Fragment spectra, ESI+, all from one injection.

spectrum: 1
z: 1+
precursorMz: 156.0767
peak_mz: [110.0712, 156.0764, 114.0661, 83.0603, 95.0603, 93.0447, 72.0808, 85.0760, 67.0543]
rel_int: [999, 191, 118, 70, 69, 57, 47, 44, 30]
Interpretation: Formula C6H9N3O2, ion [M+H]+. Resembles histidine (NC(Cc1cnc[nH]1)C(=O)O) but not peak for peak; possibly an isomer. Class: Organic acids and derivatives > Carboxylic acids and derivatives. RT = 27 s.
Peaks: 156.0764: precursor; 110.0712: C5H8N3+; 95.0603: C5H7N2+; 93.0447: C5H5N2+; 83.0603: C4H7N2+

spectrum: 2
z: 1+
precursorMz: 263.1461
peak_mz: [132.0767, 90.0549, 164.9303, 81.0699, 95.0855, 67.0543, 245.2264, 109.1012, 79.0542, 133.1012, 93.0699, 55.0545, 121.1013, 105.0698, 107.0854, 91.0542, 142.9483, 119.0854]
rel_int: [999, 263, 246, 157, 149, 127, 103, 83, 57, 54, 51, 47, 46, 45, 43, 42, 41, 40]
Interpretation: Composition C8H19N6O4+; not identified further. Likely class: Carboxylic acids and derivatives. RT = 34 s.
Peaks: 132.0767: C4H10N3O2+; 90.0549: C3H8NO2+; 55.0545: C4H7+

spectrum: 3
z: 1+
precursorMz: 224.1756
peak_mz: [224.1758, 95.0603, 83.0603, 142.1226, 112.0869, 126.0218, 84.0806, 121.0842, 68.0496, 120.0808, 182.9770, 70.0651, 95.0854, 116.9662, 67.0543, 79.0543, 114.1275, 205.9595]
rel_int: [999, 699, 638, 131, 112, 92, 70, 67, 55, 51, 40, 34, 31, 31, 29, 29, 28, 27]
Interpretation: Likely formula C12H21N3O ([M+H]+, ion C12H22N3O+). RT = 35 s.
Peaks: 224.1758: precursor; 142.1226: C8H16NO+; 120.0808: C8H10N+; 112.0869: C5H10N3+; 95.0854: C7H11+; 95.0603: C5H7N2+; 84.0806: C5H10N+; 83.0603: C4H7N2+; 79.0543: C6H7+; 70.0651: C4H8N+; 68.0496: C4H6N+; 67.0543: C5H7+

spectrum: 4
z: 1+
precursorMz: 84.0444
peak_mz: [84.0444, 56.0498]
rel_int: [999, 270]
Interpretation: Composition C4H6NO+; not identified further. May be an in-source fragment. RT = 36 s.
Peaks: 84.0444: precursor; 56.0498: C3H6N+

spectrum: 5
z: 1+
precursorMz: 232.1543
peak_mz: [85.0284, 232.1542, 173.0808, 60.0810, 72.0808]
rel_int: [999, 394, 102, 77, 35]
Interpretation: CAR 4:0, C11H22NO4, [M]+ (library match). Belongs to acylcarnitine. RT = 36 s.
Peaks: 232.1542: precursor; 173.0808: C8H13O4+; 85.0284: C4H5O2+; 60.0810: C3H10N+

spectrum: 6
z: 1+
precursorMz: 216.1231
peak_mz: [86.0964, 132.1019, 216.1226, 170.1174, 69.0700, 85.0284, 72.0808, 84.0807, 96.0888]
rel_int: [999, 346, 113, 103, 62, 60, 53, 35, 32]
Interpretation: Likely formula C10H17NO4 ([M+H]+, ion C10H18NO4+). Likely class: Carboxylic acids and derivatives. RT = 38 s.
Ranked candidates for C10H17NO4 [M+H]+: 4-methyl-2-(4-oxobutanoylamino)pentanoic acid, CC(C)CC(NC(=O)CCC=O)C(=O)O (26%); CCC(C)C(NC(=O)CCC=O)C(=O)O (in silico) (11%); none of these (63%)
Peaks: 216.1226: precursor; 170.1174: C9H16NO2+; 132.1019: C6H14NO2+; 86.0964: C5H12N+; 85.0284: C4H5O2+; 72.0808: C4H10N+; 69.0700: C5H9+

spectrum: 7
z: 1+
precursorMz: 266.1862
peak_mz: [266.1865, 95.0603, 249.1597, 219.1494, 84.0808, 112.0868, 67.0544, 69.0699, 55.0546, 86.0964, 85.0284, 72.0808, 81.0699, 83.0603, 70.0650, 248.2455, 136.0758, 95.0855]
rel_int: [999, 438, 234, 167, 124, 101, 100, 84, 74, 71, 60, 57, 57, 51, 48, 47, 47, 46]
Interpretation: Ion formula probably C14H24N3O2+. RT = 38 s.
Peaks: 266.1865: precursor; 249.1597: C14H21N2O2+; 219.1494: C13H19N2O+; 136.0758: C8H10NO+; 112.0868: C5H10N3+; 95.0855: C7H11+; 95.0603: C5H7N2+; 86.0964: C5H12N+; 85.0284: C4H5O2+; 84.0808: C5H10N+; 83.0603: C4H7N2+; 81.0699: C6H9+; 72.0808: C4H10N+; 70.0650: C4H8N+; 69.0699: C5H9+; 67.0544: C5H7+; 55.0546: C4H7+

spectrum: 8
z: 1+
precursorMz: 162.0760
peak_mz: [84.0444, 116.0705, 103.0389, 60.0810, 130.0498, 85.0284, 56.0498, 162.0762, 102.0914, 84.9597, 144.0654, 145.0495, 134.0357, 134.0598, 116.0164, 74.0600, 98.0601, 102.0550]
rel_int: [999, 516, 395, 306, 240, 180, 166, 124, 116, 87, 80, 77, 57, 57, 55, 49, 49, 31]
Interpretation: Level 3: C6H11NO4 | [M+H]+ | Glutamic acid gamma methyl ester or isomer | COC(=O)CCC(N)C(=O)O. RT = 39 s.
Peaks: 162.0762: precursor; 145.0495: C6H9O4+; 144.0654: C6H10NO3+; 130.0498: C5H8NO3+; 116.0705: C5H10NO2+; 103.0389: C4H7O3+; 102.0550: C4H8NO2+; 98.0601: C5H8NO+; 85.0284: C4H5O2+; 84.0444: C4H6NO+; 56.0498: C3H6N+

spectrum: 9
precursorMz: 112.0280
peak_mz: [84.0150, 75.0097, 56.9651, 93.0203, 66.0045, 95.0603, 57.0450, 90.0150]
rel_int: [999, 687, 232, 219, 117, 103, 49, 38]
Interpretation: Unassigned. RT = 40 s

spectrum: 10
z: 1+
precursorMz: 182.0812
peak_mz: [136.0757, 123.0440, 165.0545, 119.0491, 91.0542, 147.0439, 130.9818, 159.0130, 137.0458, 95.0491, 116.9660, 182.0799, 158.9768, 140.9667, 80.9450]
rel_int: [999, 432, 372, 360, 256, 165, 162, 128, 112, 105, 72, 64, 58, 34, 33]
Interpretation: Composition C9H12NO3+; not identified further. Likely class: Carboxylic acids and derivatives. RT = 41 s.
Peaks: 182.0799: precursor; 165.0545: C9H9O3+; 147.0439: C9H7O2+; 136.0757: C8H10NO+; 123.0440: C7H7O2+; 119.0491: C8H7O+; 95.0491: C6H7O+; 91.0542: C7H7+

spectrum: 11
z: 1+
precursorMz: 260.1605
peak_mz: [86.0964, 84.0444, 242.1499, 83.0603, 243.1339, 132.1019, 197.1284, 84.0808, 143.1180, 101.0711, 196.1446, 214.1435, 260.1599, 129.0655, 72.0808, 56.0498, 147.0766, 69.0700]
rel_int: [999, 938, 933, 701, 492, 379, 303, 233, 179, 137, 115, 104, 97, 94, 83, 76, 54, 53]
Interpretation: Likely formula C11H21N3O4 ([M+H]+, ion C11H22N3O4+). Likely class: Carboxylic acids and derivatives. RT = 44 s.
Ranked candidates for C11H21N3O4 [M+H]+: Gln-Ile, CCC(C)C(NC(=O)C(N)CCC(N)=O)C(=O)O (13%); Gln-Leu, CC(C)CC(NC(=O)C(N)CCC(N)=O)C(=O)O (4%); none of these (83%)
Peaks: 260.1599: precursor; 243.1339: C11H19N2O4+; 242.1499: C11H20N3O3+; 197.1284: C10H17N2O2+; 196.1446: C10H18N3O+; 147.0766: C5H11N2O3+; 143.1180: C7H15N2O+; 132.1019: C6H14NO2+; 129.0655: C5H9N2O2+; 101.0711: C4H9N2O+; 86.0964: C5H12N+; 84.0808: C5H10N+; 84.0444: C4H6NO+; 83.0603: C4H7N2+; 72.0808: C4H10N+; 69.0700: C5H9+; 56.0498: C3H6N+

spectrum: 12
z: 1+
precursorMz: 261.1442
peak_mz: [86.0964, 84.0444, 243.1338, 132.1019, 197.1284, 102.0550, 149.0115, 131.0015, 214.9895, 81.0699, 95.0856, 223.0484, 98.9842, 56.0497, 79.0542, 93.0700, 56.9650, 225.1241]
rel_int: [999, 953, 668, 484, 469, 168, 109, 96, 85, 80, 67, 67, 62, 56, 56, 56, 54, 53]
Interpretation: Likely formula C11H20N2O5 ([M+H]+, ion C11H21N2O5+). Likely class: Carboxylic acids and derivatives. RT = 46 s.
Ranked candidates for C11H20N2O5 [M+H]+: glutamylisoleucine, CCC(C)C(NC(=O)C(N)CCC(=O)O)C(=O)O (10%); Glu-Leu, CC(C)CC(NC(=O)C(N)CCC(=O)O)C(=O)O (7%); none of these (83%)
Peaks: 243.1338: C11H19N2O4+; 225.1241: C11H17N2O3+; 197.1284: C10H17N2O2+; 132.1019: C6H14NO2+; 102.0550: C4H8NO2+; 95.0856: C7H11+; 93.0700: C7H9+; 86.0964: C5H12N+; 84.0444: C4H6NO+; 81.0699: C6H9+; 79.0542: C6H7+; 56.0497: C3H6N+

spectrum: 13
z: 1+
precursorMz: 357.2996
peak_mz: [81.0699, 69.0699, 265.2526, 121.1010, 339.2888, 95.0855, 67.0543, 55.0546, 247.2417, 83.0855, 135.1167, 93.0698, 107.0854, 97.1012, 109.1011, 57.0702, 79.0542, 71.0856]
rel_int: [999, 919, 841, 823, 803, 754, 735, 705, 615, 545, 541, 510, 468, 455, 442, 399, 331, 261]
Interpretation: C21H40O4, seen as [M+H]+: MG 18:1. Belongs to monoacylglycerol. RT = 51 s.
Peaks: 339.2888: C21H39O3+; 265.2526: C18H33O+; 247.2417: C18H31+; 135.1167: C10H15+; 109.1011: C8H13+; 107.0854: C8H11+; 97.1012: C7H13+; 95.0855: C7H11+; 93.0698: C7H9+; 83.0855: C6H11+; 81.0699: C6H9+; 79.0542: C6H7+; 71.0856: C5H11+; 69.0699: C5H9+; 67.0543: C5H7+; 57.0702: C4H9+; 55.0546: C4H7+

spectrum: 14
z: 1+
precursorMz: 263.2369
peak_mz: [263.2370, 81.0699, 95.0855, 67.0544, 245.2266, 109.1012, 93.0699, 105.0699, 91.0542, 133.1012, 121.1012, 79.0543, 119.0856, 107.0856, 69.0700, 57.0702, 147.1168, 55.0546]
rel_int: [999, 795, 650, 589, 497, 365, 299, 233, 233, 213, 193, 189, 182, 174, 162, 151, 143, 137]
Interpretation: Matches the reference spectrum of FA 18:2: C18H32O2, ion [M+H-H2O]+. Belongs to fatty acid. RT = 52 s.
Peaks: 263.2370: precursor; 147.1168: C11H15+; 133.1012: C10H13+; 119.0856: C9H11+; 109.1012: C8H13+; 107.0856: C8H11+; 105.0699: C8H9+; 95.0855: C7H11+; 93.0699: C7H9+; 91.0542: C7H7+; 81.0699: C6H9+; 79.0543: C6H7+; 69.0700: C5H9+; 67.0544: C5H7+; 57.0702: C4H9+; 55.0546: C4H7+

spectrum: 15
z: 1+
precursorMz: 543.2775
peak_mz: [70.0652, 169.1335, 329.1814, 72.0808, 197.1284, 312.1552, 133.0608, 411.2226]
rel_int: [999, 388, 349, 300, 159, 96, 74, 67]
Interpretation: Likely formula C23H38N6O9 ([M+H]+, ion C23H39N6O9+). Likely class: Polypeptides. RT = 84 s.
Ranked candidates for C23H38N6O9 [M+H]+: CC(C)C(N)C(=O)NC(CC(=O)O)C(=O)N1CCCC1C(=O)NC(C(=O)NC(CC(N)=O)C(=O)O)C(C)C (in silico) (20%); none of these (80%)
Peaks: 411.2226: C19H31N4O6+; 312.1552: C14H22N3O5+; 197.1284: C10H17N2O2+; 169.1335: C9H17N2O+; 133.0608: C4H9N2O3+; 72.0808: C4H10N+; 70.0652: C4H8N+

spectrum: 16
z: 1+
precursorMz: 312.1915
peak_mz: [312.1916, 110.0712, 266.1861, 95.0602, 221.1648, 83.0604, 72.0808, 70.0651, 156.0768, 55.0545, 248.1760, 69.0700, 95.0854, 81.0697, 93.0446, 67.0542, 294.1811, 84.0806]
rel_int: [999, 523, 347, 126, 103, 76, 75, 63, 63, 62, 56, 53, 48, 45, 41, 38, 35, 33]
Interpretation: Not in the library, but it fragments like a known compound (CCCCCCCCC(=O)NC(Cc1c[nH]cn1)C(=O)O) offset by +15.9949 = +O. That gives C15H25N3O4 ([M+H]+). The formula is firmer than the structure. RT = 89 s.
Peaks: 312.1916: precursor; 266.1861: C14H24N3O2+; 248.1760: C14H22N3O+; 156.0768: C6H10N3O2+; 110.0712: C5H8N3+; 95.0602: C5H7N2+; 93.0446: C5H5N2+; 84.0806: C5H10N+; 83.0604: C4H7N2+; 81.0697: C6H9+; 72.0808: C4H10N+; 70.0651: C4H8N+; 55.0545: C4H7+

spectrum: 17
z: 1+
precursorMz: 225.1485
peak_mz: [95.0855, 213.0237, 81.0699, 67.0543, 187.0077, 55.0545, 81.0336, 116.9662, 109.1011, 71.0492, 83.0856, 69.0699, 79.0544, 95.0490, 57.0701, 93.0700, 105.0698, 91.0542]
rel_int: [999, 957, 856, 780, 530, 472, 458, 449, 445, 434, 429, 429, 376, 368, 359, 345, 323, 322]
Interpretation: Likely formula C13H20O3 ([M+H]+, ion C13H21O3+). RT = 91 s.
Peaks: 109.1011: C8H13+; 105.0698: C8H9+; 95.0855: C7H11+; 95.0490: C6H7O+; 93.0700: C7H9+; 91.0542: C7H7+; 83.0856: C6H11+; 81.0699: C6H9+; 81.0336: C5H5O+; 79.0544: C6H7+; 71.0492: C4H7O+; 69.0699: C5H9+; 67.0543: C5H7+; 57.0701: C4H9+; 55.0545: C4H7+

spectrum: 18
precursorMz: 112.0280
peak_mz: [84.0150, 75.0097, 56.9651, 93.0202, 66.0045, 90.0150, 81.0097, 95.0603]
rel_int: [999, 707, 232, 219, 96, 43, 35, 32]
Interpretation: Unassigned. RT = 97 s

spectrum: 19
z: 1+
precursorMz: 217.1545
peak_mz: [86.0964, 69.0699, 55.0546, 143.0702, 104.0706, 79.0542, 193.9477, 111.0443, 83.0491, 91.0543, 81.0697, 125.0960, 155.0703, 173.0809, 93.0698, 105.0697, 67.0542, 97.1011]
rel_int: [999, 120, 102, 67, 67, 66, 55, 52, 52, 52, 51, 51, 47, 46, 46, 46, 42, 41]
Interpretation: Likely formula C10H20N2O3 ([M+H]+, ion C10H21N2O3+). Likely class: Carboxylic acids and derivatives. RT = 108 s.
Peaks: 143.0702: C7H11O3+; 125.0960: C8H13O+; 111.0443: C6H7O2+; 105.0697: C8H9+; 104.0706: C4H10NO2+; 97.1011: C7H13+; 93.0698: C7H9+; 91.0543: C7H7+; 86.0964: C5H12N+; 83.0491: C5H7O+; 81.0697: C6H9+; 79.0542: C6H7+; 69.0699: C5H9+; 67.0542: C5H7+; 55.0546: C4H7+

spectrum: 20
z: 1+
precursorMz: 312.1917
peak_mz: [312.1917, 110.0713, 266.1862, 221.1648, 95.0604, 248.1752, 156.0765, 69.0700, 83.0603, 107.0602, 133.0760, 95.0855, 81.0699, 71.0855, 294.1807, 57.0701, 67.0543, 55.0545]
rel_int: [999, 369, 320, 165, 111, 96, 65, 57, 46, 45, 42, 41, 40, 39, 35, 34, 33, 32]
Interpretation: Likely formula C15H25N3O4 ([M+H]+, ion C15H26N3O4+). Likely class: Carboxylic acids and derivatives. RT = 115 s.
Ranked candidates for C15H25N3O4 [M+H]+: CCCCCC1OC(O)CC1n1cnc(CC(N)C(=O)O)c1 (29%); O=C(CCCCCCCCO)NC(Cc1cnc[nH]1)C(=O)O (in silico) (4%); none of these (67%)
Peaks: 312.1917: precursor; 294.1807: C15H24N3O3+; 266.1862: C14H24N3O2+; 248.1752: C14H22N3O+; 221.1648: C13H21N2O+; 156.0765: C6H10N3O2+; 133.0760: C8H9N2+; 110.0713: C5H8N3+; 107.0602: C6H7N2+; 95.0855: C7H11+; 95.0604: C5H7N2+; 83.0603: C4H7N2+; 81.0699: C6H9+; 71.0855: C5H11+; 69.0700: C5H9+; 67.0543: C5H7+; 57.0701: C4H9+; 55.0545: C4H7+

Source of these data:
Sample origin: Mus musculus
Mass spectrometer: Q Exactive
Study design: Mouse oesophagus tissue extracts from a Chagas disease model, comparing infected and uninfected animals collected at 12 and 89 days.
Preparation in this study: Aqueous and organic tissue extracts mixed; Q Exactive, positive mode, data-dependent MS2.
This injection: extract: aqueous and organic extracts mixed; method: Q Exactive, positive mode, ddMS2; material: oesophagus tissue
Data set: Mice GIMap Oesophagus Positive
